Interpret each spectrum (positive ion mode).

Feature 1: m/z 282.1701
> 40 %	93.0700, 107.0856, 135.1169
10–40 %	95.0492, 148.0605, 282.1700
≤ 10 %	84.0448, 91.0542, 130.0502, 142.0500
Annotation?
The ion is C15H24NO4+. Confidence 1.00. It comes off at 3.2 min.
Annotated peaks: 84.0448 C4H6NO+; 91.0542 C7H7+; 93.0700 C7H9+; 95.0492 C6H7O+; 107.0856 C8H11+; 135.1169 C10H15+; 148.0605 C5H10NO4+; 282.1700 precursor

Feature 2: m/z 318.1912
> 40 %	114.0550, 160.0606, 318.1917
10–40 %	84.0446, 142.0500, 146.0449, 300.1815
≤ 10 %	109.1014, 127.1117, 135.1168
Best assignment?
Likely formula C15H27NO6 ([M+H]+, ion C15H28NO6+). Confidence 0.95. It comes off at 3.1 min.
Annotated peaks: 84.0446 C4H6NO+; 109.1014 C8H13+; 114.0550 C5H8NO2+; 127.1117 C8H15O+; 135.1168 C10H15+; 146.0449 C5H8NO4+; 160.0606 C6H10NO4+; 300.1815 C15H26NO5+ loss of H2O; 318.1917 precursor

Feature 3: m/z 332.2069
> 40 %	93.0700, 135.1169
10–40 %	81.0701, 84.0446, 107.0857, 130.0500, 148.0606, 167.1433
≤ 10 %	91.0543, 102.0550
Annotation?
Likely formula C16H29NO6 ([M+H]+, ion C16H30NO6+). Likely class: Carboxylic acids and derivatives. Confidence 0.94. It comes off at 2.9 min.
Annotated peaks: 81.0701 C6H9+; 84.0446 C4H6NO+; 91.0543 C7H7+; 93.0700 C7H9+; 102.0550 C4H8NO2+; 107.0857 C8H11+; 135.1169 C10H15+; 148.0606 C5H10NO4+; 167.1433 C11H19O+

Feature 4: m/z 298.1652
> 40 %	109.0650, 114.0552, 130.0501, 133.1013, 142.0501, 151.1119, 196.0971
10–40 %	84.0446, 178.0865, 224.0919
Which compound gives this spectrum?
The ion is C15H24NO5+. Confidence 1.00. It comes off at 2.9 min.
Annotated peaks: 84.0446 C4H6NO+; 109.0650 C7H9O+; 114.0552 C5H8NO2+; 133.1013 C10H13+; 151.1119 C10H15O+; 178.0865 C10H12NO2+; 196.0971 C10H14NO3+; 224.0919 C11H14NO4+ loss of C4H10O

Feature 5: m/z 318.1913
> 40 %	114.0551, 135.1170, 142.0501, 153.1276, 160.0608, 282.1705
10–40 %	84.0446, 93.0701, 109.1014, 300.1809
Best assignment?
Likely formula C15H27NO6 ([M+H]+, ion C15H28NO6+). Confidence 0.97. It comes off at 3.0 min.
Annotated peaks: 84.0446 C4H6NO+; 93.0701 C7H9+; 109.1014 C8H13+; 114.0551 C5H8NO2+; 135.1170 C10H15+; 153.1276 C10H17O+; 160.0608 C6H10NO4+; 282.1705 C15H24NO4+ loss of 2 H2O; 300.1809 C15H26NO5+ loss of H2O

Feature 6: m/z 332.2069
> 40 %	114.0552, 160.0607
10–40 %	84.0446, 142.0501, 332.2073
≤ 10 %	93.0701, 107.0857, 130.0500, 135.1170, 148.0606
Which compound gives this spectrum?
Likely formula C16H29NO6 ([M+H]+, ion C16H30NO6+). Likely class: Carboxylic acids and derivatives. Confidence 0.99. It comes off at 3.0 min.
Annotated peaks: 84.0446 C4H6NO+; 93.0701 C7H9+; 114.0552 C5H8NO2+; 135.1170 C10H15+; 148.0606 C5H10NO4+; 160.0607 C6H10NO4+; 332.2073 precursor

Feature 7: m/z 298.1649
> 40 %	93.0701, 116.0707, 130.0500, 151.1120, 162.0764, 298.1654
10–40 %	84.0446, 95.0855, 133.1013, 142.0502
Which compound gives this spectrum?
The ion is C15H24NO5+. Likely class: Carboxylic acids and derivatives. Confidence 0.99. It comes off at 3.1 min.
Annotated peaks: 84.0446 C4H6NO+; 93.0701 C7H9+; 95.0855 C7H11+; 116.0707 C5H10NO2+; 133.1013 C10H13+; 151.1120 C10H15O+; 162.0764 C6H12NO4+; 298.1654 precursor

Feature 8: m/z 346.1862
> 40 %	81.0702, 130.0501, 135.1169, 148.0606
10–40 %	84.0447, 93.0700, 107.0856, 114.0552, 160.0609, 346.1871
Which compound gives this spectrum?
The ion is C16H28NO7+. Confidence 0.99. It comes off at 3.0 min.
Annotated peaks: 81.0702 C6H9+; 84.0447 C4H6NO+; 93.0700 C7H9+; 107.0856 C8H11+; 114.0552 C5H8NO2+; 135.1169 C10H15+; 148.0606 C5H10NO4+; 160.0609 C6H10NO4+; 346.1871 precursor

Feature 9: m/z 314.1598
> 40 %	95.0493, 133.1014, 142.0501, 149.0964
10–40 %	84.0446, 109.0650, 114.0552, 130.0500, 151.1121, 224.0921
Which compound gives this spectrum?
The ion is C15H24NO6+. Likely class: Carboxylic acids and derivatives. Confidence 1.00. It comes off at 3.1 min.
Annotated peaks: 84.0446 C4H6NO+; 95.0493 C6H7O+; 109.0650 C7H9O+; 114.0552 C5H8NO2+; 133.1014 C10H13+; 149.0964 C10H13O+; 151.1121 C10H15O+; 224.0921 C11H14NO4+ loss of C4H10O2

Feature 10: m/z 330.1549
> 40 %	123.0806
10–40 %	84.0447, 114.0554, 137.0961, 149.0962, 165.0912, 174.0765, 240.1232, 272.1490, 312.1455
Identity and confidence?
Tentative composition C15H24NO7+. Confidence 0.88. It comes off at 3.0 min.
Annotated peaks: 84.0447 C4H6NO+; 114.0554 C5H8NO2+; 123.0806 C8H11O+; 137.0961 C9H13O+; 149.0962 C10H13O+; 165.0912 C10H13O2+; 174.0765 C7H12NO4+; 240.1232 C12H18NO4+ loss of C3H6O3; 272.1490 C13H22NO5+ loss of C2H2O2; 312.1455 C15H22NO6+ loss of H2O

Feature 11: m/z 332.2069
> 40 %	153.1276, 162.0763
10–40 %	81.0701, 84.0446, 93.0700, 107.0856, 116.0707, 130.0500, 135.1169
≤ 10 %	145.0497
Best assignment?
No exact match. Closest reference: 3-hydroxydecanoyl glutamic acid, CCCCCCCC(O)CC(=O)NC(CCC(=O)O)C(=O)O ([M+H]+ 318.1911), shifted by +14.0157 (+CH2). Likely C16H29NO6, observed as [M+H]+. Likely change: one more CH2 (methylated form or homolog). The link is tentative. It comes off at 2.8 min.
Annotated peaks: 81.0701 C6H9+; 84.0446 C4H6NO+; 93.0700 C7H9+; 107.0856 C8H11+; 116.0707 C5H10NO2+; 135.1169 C10H15+; 153.1276 C10H17O+; 162.0763 C6H12NO4+

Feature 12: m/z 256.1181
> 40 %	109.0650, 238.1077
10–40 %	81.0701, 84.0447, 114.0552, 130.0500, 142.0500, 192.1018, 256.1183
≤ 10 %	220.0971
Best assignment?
Likely formula C12H17NO5 ([M+H]+, ion C12H18NO5+). Likely class: Carboxylic acids and derivatives. Confidence 0.86. It comes off at 3.1 min.
Annotated peaks: 81.0701 C6H9+; 84.0447 C4H6NO+; 109.0650 C7H9O+; 114.0552 C5H8NO2+; 192.1018 C11H14NO2+ loss of CH2O2 + H2O; 220.0971 C12H14NO3+ loss of 2 H2O; 238.1077 C12H16NO4+ loss of H2O; 256.1183 precursor

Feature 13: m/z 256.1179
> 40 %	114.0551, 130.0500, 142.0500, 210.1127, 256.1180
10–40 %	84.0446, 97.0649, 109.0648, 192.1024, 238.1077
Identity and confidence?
Likely formula C12H17NO5 ([M+H]+, ion C12H18NO5+). Likely class: Carboxylic acids and derivatives. Confidence 0.87. It comes off at 3.2 min.
Annotated peaks: 84.0446 C4H6NO+; 97.0649 C6H9O+; 109.0648 C7H9O+; 114.0551 C5H8NO2+; 192.1024 C11H14NO2+ loss of CH2O2 + H2O; 210.1127 C11H16NO3+ loss of CH2O2; 238.1077 C12H16NO4+ loss of H2O; 256.1180 precursor

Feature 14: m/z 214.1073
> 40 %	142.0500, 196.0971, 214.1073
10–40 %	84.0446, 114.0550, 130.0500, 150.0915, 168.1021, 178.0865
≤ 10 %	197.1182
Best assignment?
The ion is C10H16NO4+. Likely class: Carboxylic acids and derivatives. Confidence 1.00. It comes off at 3.3 min.
Annotated peaks: 84.0446 C4H6NO+; 114.0550 C5H8NO2+; 150.0915 C9H12NO+ loss of CH2O2 + H2O; 168.1021 C9H14NO2+ loss of CH2O2; 178.0865 C10H12NO2+ loss of 2 H2O; 196.0971 C10H14NO3+ loss of H2O; 214.1073 precursor

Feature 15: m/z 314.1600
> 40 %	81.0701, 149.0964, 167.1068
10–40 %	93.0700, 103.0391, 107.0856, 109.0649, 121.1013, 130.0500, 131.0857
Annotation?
Likely formula C15H23NO6 ([M+H]+, ion C15H24NO6+). Confidence 0.82. It comes off at 2.9 min.
Annotated peaks: 81.0701 C6H9+; 93.0700 C7H9+; 103.0391 C4H7O3+; 107.0856 C8H11+; 109.0649 C7H9O+; 121.1013 C9H13+; 131.0857 C10H11+; 149.0964 C10H13O+; 167.1068 C10H15O2+

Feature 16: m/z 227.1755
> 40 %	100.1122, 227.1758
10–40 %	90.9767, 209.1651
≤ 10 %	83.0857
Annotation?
The ion is C12H23N2O2+. Confidence 1.00. It comes off at 3.2 min.
Annotated peaks: 83.0857 C6H11+; 100.1122 C6H14N+; 209.1651 C12H21N2O+ loss of H2O; 227.1758 precursor

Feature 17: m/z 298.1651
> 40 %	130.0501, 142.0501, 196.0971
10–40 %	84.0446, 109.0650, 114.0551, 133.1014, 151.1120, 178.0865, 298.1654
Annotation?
The ion is C15H24NO5+. Likely class: Carboxylic acids and derivatives. Confidence 1.00. It comes off at 2.8 min.
Annotated peaks: 84.0446 C4H6NO+; 109.0650 C7H9O+; 114.0551 C5H8NO2+; 133.1014 C10H13+; 151.1120 C10H15O+; 178.0865 C10H12NO2+; 196.0971 C10H14NO3+; 298.1654 precursor

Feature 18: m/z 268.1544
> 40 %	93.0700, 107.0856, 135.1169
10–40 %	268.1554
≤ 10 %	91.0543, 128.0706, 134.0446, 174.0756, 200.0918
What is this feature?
The ion is C14H22NO4+. Likely class: Carboxylic acids and derivatives. Confidence 0.98. It comes off at 3.2 min.
Annotated peaks: 91.0543 C7H7+; 93.0700 C7H9+; 107.0856 C8H11+; 128.0706 C6H10NO2+; 134.0446 C4H8NO4+; 135.1169 C10H15+; 174.0756 C7H12NO4+ loss of C7H10; 200.0918 C9H14NO4+ loss of C5H8; 268.1554 precursor

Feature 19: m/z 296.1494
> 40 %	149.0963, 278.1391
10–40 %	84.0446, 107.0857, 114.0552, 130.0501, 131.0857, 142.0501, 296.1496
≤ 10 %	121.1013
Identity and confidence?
The ion is C15H22NO5+. Confidence 1.00. It comes off at 3.0 min.
Annotated peaks: 84.0446 C4H6NO+; 107.0857 C8H11+; 114.0552 C5H8NO2+; 121.1013 C9H13+; 131.0857 C10H11+; 149.0963 C10H13O+; 278.1391 C15H20NO4+ loss of H2O; 296.1496 precursor

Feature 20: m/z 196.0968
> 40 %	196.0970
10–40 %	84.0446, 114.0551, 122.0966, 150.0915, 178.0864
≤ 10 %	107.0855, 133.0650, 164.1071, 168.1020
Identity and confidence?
The ion is C10H14NO3+. Confidence 0.99. It comes off at 3.2 min.
Annotated peaks: 84.0446 C4H6NO+; 107.0855 C8H11+ loss of C2H3NO3; 114.0551 C5H8NO2+ loss of C5H6O; 122.0966 C8H12N+ loss of C2H2O3; 133.0650 C9H9O+ loss of CH5NO2; 150.0915 C9H12NO+ loss of CH2O2; 168.1020 C9H14NO2+ loss of CO; 178.0864 C10H12NO2+ loss of H2O; 196.0970 precursor

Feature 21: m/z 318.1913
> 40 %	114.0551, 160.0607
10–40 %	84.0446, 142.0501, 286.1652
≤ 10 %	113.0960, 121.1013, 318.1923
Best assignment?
Likely formula C15H27NO6 ([M+H]+, ion C15H28NO6+). Confidence 0.93. It comes off at 2.8 min.
Annotated peaks: 84.0446 C4H6NO+; 114.0551 C5H8NO2+; 160.0607 C6H10NO4+; 286.1652 C14H24NO5+ loss of CH4O; 318.1923 precursor

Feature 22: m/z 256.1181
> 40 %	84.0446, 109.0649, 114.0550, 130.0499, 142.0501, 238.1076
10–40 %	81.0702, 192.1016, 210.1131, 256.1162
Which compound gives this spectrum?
Likely formula C12H17NO5 ([M+H]+, ion C12H18NO5+). Likely class: Carboxylic acids and derivatives. Confidence 0.87. It comes off at 3.0 min.
Annotated peaks: 81.0702 C6H9+; 84.0446 C4H6NO+; 109.0649 C7H9O+; 114.0550 C5H8NO2+; 192.1016 C11H14NO2+ loss of CH2O2 + H2O; 210.1131 C11H16NO3+ loss of CH2O2; 238.1076 C12H16NO4+ loss of H2O; 256.1162 precursor

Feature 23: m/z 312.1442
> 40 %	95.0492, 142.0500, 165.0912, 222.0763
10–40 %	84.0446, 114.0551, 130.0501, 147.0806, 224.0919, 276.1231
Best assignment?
The ion is C15H22NO6+. Likely class: Carboxylic acids and derivatives. Confidence 0.99. It comes off at 3.2 min.
Annotated peaks: 84.0446 C4H6NO+; 95.0492 C6H7O+; 114.0551 C5H8NO2+; 147.0806 C10H11O+; 165.0912 C10H13O2+; 222.0763 C11H12NO4+ loss of C4H10O2; 224.0919 C11H14NO4+ loss of C4H8O2; 276.1231 C15H18NO4+ loss of 2 H2O

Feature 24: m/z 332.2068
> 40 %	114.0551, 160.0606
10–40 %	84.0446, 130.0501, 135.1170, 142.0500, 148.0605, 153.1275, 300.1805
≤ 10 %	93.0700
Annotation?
Likely formula C16H29NO6 ([M+H]+, ion C16H30NO6+). Confidence 0.98. It comes off at 3.2 min.
Annotated peaks: 84.0446 C4H6NO+; 93.0700 C7H9+; 114.0551 C5H8NO2+; 135.1170 C10H15+; 148.0605 C5H10NO4+; 153.1275 C10H17O+; 160.0606 C6H10NO4+; 300.1805 C15H26NO5+ loss of CH4O

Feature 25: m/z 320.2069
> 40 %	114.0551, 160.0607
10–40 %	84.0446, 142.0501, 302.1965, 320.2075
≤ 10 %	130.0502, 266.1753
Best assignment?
Likely formula C15H29NO6 ([M+H]+, ion C15H30NO6+). Confidence 0.99. It comes off at 2.9 min.
Annotated peaks: 84.0446 C4H6NO+; 114.0551 C5H8NO2+; 160.0607 C6H10NO4+; 302.1965 C15H28NO5+ loss of H2O; 320.2075 precursor

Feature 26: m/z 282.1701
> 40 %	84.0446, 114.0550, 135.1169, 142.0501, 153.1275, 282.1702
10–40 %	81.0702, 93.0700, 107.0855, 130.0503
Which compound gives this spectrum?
The ion is C15H24NO4+. Confidence 1.00. It comes off at 2.9 min.
Annotated peaks: 81.0702 C6H9+; 84.0446 C4H6NO+; 93.0700 C7H9+; 107.0855 C8H11+; 114.0550 C5H8NO2+; 135.1169 C10H15+; 153.1275 C10H17O+; 282.1702 precursor

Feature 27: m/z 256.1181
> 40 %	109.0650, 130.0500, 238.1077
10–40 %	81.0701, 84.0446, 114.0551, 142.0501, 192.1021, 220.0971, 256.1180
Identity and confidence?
Likely formula C12H17NO5 ([M+H]+, ion C12H18NO5+). Likely class: Carboxylic acids and derivatives. Confidence 0.87. It comes off at 2.9 min.
Annotated peaks: 81.0701 C6H9+; 84.0446 C4H6NO+; 109.0650 C7H9O+; 114.0551 C5H8NO2+; 192.1021 C11H14NO2+ loss of CH2O2 + H2O; 220.0971 C12H14NO3+ loss of 2 H2O; 238.1077 C12H16NO4+ loss of H2O; 256.1180 precursor

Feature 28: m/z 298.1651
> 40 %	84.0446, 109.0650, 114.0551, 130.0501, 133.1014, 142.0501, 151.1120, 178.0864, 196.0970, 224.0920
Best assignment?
The ion is C15H24NO5+. Likely class: Carboxylic acids and derivatives. Confidence 1.00. It comes off at 3.0 min.
Annotated peaks: 84.0446 C4H6NO+; 109.0650 C7H9O+; 114.0551 C5H8NO2+; 133.1014 C10H13+; 151.1120 C10H15O+; 178.0864 C10H12NO2+; 196.0970 C10H14NO3+; 224.0920 C11H14NO4+ loss of C4H10O

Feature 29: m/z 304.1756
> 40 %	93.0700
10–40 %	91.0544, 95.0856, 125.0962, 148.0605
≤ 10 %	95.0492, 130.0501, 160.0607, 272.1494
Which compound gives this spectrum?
The ion is C14H26NO6+. Likely class: Carboxylic acids and derivatives. Confidence 0.99. It comes off at 2.9 min.
Annotated peaks: 91.0544 C7H7+; 93.0700 C7H9+; 95.0856 C7H11+; 125.0962 C8H13O+; 148.0605 C5H10NO4+; 272.1494 C13H22NO5+ loss of CH4O

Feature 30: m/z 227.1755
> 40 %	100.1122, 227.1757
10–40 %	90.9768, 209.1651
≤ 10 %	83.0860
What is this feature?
The ion is C12H23N2O2+. Confidence 1.00. It comes off at 3.0 min.
Annotated peaks: 83.0860 C6H11+; 100.1122 C6H14N+; 209.1651 C12H21N2O+ loss of H2O; 227.1757 precursor

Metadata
Instrument: Q Exactive
Material: L-NGG
Run type: standard
Method: Q Exactive LC-MS
Title: 220420 PlumesBlooms EnvMetabOrbi
Keywords: Ocean
